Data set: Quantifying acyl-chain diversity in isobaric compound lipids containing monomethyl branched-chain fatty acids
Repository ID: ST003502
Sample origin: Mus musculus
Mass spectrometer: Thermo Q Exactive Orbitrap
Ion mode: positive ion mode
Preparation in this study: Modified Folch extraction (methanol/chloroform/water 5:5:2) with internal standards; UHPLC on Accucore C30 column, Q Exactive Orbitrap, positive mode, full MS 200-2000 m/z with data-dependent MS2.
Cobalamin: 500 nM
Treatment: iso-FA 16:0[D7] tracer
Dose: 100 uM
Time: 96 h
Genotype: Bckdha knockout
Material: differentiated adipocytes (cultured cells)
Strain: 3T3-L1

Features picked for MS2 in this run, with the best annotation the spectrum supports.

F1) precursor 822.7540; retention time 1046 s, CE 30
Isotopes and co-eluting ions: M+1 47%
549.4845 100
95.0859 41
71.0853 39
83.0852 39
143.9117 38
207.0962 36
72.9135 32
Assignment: Ion C51H100NO6+, likely [M+NH4]+ of C51H96O6; structure open. Class: Glycerolipids.

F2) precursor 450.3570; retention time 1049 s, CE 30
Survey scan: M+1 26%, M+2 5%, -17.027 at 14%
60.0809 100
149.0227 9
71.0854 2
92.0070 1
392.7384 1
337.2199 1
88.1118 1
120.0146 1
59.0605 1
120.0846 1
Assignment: Best ion formula, uncertain: C27H48NO4+.

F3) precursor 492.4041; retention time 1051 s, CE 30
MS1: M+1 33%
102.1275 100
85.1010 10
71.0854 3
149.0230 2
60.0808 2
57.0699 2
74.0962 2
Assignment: Best ion formula, uncertain: C30H54NO4+.

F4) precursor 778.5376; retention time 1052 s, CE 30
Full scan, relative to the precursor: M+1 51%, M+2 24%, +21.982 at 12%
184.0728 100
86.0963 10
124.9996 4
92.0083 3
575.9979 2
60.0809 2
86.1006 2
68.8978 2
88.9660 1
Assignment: [M+H]+ of PC 36:6, C44H76NO8P (rule-based lipid annotation).

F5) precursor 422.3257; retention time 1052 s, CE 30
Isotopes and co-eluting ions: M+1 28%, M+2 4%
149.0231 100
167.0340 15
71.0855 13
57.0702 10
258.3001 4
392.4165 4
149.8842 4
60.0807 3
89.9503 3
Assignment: Ion C25H44NO4+, likely [M+NH4]+ of C25H40O4; structure open. Class: Benzene and substituted derivatives.
